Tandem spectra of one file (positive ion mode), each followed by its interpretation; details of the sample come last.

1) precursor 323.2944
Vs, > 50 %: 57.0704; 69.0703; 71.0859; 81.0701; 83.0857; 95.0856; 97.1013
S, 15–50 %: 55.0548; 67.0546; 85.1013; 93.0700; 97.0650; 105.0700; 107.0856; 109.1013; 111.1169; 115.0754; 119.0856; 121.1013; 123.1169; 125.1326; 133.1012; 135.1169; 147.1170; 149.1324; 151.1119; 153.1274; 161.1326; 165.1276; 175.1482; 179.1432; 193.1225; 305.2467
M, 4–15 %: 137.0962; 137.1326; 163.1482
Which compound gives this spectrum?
Level 3: related to FA 18:2, with +C3H6 (+42.0470 Da). Formula C21H38O2, [M+H]+. Most simply C3H6 more (longer chain), position undetermined. The scaffold is a hypothesis. RT 328 s.
Peaks: 179.1432: C12H19O+ | 175.1482: C13H19+ | 165.1276: C11H17O+ | 163.1482: C12H19+ | 161.1326: C12H17+ | 153.1274: C10H17O+ | 151.1119: C10H15O+ | 149.1324: C11H17+ | 147.1170: C11H15+ | 137.1326: C10H17+ | 137.0962: C9H13O+ | 135.1169: C10H15+ | 125.1326: C9H17+ | 123.1169: C9H15+ | 119.0856: C9H11+ | 111.1169: C8H15+ | 109.1013: C8H13+ | 107.0856: C8H11+ | 105.0700: C8H9+ | 97.1013: C7H13+ | 97.0650: C6H9O+ | 95.0856: C7H11+ | 93.0700: C7H9+ | 85.1013: C6H13+ | 83.0857: C6H11+ | 81.0701: C6H9+ | 71.0859: C5H11+ | 69.0703: C5H9+ | 67.0546: C5H7+ | 57.0704: C4H9+

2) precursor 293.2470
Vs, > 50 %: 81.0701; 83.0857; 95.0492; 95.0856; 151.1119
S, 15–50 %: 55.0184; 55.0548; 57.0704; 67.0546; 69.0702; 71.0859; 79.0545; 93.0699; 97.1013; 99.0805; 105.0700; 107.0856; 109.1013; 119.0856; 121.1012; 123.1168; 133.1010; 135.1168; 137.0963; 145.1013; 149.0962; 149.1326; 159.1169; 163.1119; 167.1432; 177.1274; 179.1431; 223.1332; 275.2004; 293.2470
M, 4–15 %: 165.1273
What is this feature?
The ion is C19H33O2+. RT 330 s.
Peaks: 293.2470: C19H33O2+ (precursor) | 179.1431: C12H19O+ | 177.1274: C12H17O+ | 167.1432: C11H19O+ | 165.1273: C11H17O+ | 163.1119: C11H15O+ | 159.1169: C12H15+ | 151.1119: C10H15O+ | 149.1326: C11H17+ | 149.0962: C10H13O+ | 145.1013: C11H13+ | 137.0963: C9H13O+ | 135.1168: C10H15+ | 123.1168: C9H15+ | 119.0856: C9H11+ | 109.1013: C8H13+ | 107.0856: C8H11+ | 105.0700: C8H9+ | 99.0805: C6H11O+ | 97.1013: C7H13+ | 95.0856: C7H11+ | 95.0492: C6H7O+ | 93.0699: C7H9+ | 83.0857: C6H11+ | 81.0701: C6H9+ | 79.0545: C6H7+ | 71.0859: C5H11+ | 69.0702: C5H9+ | 67.0546: C5H7+ | 57.0704: C4H9+ | 55.0548: C4H7+ | 55.0184: C3H3O+

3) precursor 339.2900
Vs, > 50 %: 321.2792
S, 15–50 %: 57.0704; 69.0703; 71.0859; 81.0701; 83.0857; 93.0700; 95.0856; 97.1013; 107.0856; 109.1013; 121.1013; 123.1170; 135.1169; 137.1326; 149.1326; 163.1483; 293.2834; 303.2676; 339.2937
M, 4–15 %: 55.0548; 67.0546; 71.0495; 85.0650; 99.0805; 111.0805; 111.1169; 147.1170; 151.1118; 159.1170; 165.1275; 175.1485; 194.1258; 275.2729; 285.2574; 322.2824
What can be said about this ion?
Level 3: related to the [M+H-H2O]+ ion of 8-hydroxy-8-(3-octyloxiran-2-yl)octanoic acid, CCCCCCCCC1OC1C(O)CCCCCCC(=O)O, with +C3H6 (+42.0470 Da). Ion formula C21H39O3+. The link is tentative. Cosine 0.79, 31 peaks. RT 333 s.
Peaks: 339.2937: C21H39O3+ (precursor) | 321.2792: C21H37O2+ (loss of H2O) | 303.2676: C21H35O+ (loss of 2 H2O) | 293.2834: C20H37O+ (loss of CH2O2) | 285.2574: C21H33+ (loss of 3 H2O) | 275.2729: C20H35+ (loss of CH2O2 + H2O) | 165.1275: C11H17O+ | 163.1483: C12H19+ | 159.1170: C12H15+ | 151.1118: C10H15O+ | 149.1326: C11H17+ | 147.1170: C11H15+ | 137.1326: C10H17+ | 135.1169: C10H15+ | 123.1170: C9H15+ | 111.1169: C8H15+ | 111.0805: C7H11O+ | 109.1013: C8H13+ | 107.0856: C8H11+ | 97.1013: C7H13+ | 95.0856: C7H11+ | 93.0700: C7H9+ | 85.0650: C5H9O+ | 83.0857: C6H11+ | 81.0701: C6H9+ | 71.0859: C5H11+ | 69.0703: C5H9+ | 67.0546: C5H7+ | 57.0704: C4H9+ | 55.0548: C4H7+

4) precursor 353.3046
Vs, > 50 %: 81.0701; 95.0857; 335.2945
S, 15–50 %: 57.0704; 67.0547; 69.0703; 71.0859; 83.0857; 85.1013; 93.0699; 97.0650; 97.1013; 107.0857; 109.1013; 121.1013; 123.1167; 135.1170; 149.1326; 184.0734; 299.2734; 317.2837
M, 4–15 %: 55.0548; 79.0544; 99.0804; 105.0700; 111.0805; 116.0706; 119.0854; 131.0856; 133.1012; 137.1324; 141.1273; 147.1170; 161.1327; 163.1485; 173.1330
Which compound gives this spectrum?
The ion is C22H41O3+. RT 340 s.
Peaks: 335.2945: C22H39O2+ (loss of H2O) | 317.2837: C22H37O+ (loss of 2 H2O) | 299.2734: C22H35+ (loss of 3 H2O) | 173.1330: C13H17+ | 163.1485: C12H19+ | 161.1327: C12H17+ | 149.1326: C11H17+ | 147.1170: C11H15+ | 141.1273: C9H17O+ | 137.1324: C10H17+ | 135.1170: C10H15+ | 131.0856: C10H11+ | 123.1167: C9H15+ | 119.0854: C9H11+ | 111.0805: C7H11O+ | 109.1013: C8H13+ | 107.0857: C8H11+ | 105.0700: C8H9+ | 99.0804: C6H11O+ | 97.1013: C7H13+ | 97.0650: C6H9O+ | 95.0857: C7H11+ | 93.0699: C7H9+ | 85.1013: C6H13+ | 83.0857: C6H11+ | 81.0701: C6H9+ | 79.0544: C6H7+ | 71.0859: C5H11+ | 69.0703: C5H9+ | 67.0547: C5H7+ | 57.0704: C4H9+ | 55.0548: C4H7+

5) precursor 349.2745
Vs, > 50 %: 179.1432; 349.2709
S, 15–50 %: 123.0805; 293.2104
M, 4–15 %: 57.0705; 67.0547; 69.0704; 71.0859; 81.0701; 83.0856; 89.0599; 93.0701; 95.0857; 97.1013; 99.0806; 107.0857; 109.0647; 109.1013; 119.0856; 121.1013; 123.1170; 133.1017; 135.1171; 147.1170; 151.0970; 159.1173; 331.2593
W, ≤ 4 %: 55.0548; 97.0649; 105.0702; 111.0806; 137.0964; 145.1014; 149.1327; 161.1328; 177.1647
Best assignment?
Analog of FA 18:4 ethyl ester; mass difference +44.0262, +C2H4O. Ion C22H37O3+, neutral C22H36O3. The scaffold is a hypothesis. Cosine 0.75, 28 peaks. RT 341 s.
Peaks: 349.2709: C22H37O3+ (precursor) | 179.1432: C12H19O+ | 161.1328: C12H17+ | 159.1173: C12H15+ | 149.1327: C11H17+ | 147.1170: C11H15+ | 145.1014: C11H13+ | 137.0964: C9H13O+ | 135.1171: C10H15+ | 123.1170: C9H15+ | 119.0856: C9H11+ | 111.0806: C7H11O+ | 109.1013: C8H13+ | 107.0857: C8H11+ | 105.0702: C8H9+ | 99.0806: C6H11O+ | 97.1013: C7H13+ | 97.0649: C6H9O+ | 95.0857: C7H11+ | 93.0701: C7H9+ | 83.0856: C6H11+ | 81.0701: C6H9+ | 69.0704: C5H9+ | 67.0547: C5H7+ | 57.0705: C4H9+ | 55.0548: C4H7+

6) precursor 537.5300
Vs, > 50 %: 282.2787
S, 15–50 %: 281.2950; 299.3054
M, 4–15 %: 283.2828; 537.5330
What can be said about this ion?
Unknown. RT 411 s.

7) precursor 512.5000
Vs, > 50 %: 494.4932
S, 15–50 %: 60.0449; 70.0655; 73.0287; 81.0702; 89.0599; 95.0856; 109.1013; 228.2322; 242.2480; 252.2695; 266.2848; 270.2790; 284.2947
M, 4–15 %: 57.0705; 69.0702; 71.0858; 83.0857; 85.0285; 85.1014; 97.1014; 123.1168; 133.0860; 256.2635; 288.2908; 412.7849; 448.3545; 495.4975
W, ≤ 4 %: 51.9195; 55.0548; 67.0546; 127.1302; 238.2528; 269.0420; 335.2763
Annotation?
C32H65NO3, [M+H]+: Cer 32:0;O2 or an isomer (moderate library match). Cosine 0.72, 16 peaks. RT 435 s.
Peaks: 494.4932: C32H64NO2+ (loss of H2O) | 288.2908: C17H38NO2+ | 270.2790: C17H36NO+ | 252.2695: C17H34N+ | 242.2480: C15H32NO+ | 123.1168: C9H15+ | 109.1013: C8H13+ | 97.1014: C7H13+ | 95.0856: C7H11+ | 83.0857: C6H11+ | 81.0702: C6H9+ | 71.0858: C5H11+ | 70.0655: C4H8N+ | 69.0702: C5H9+ | 67.0546: C5H7+ | 60.0449: C2H6NO+ | 57.0705: C4H9+ | 55.0548: C4H7+

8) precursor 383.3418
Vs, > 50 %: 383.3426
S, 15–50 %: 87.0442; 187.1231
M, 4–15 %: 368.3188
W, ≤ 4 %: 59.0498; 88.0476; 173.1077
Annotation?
The ion is C26H43N2+. RT 449 s.
Peaks: 383.3426: C26H43N2+ (precursor) | 368.3188: C25H40N2+• | 187.1231: C12H15N2+ | 173.1077: C11H13N2+

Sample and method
Source: Homo sapiens
Acquired on: Q Exactive
Preparation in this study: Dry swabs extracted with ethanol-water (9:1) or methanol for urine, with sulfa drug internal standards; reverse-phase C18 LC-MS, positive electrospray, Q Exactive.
This injection: material: feces; extract: ethanol-water (9:1); method: C18 positive ESI, Q Exactive; clinical group: healthy
Dataset: Amerindians UrbanizationGradient
Keywords: feces, urine, skin, urban
Repository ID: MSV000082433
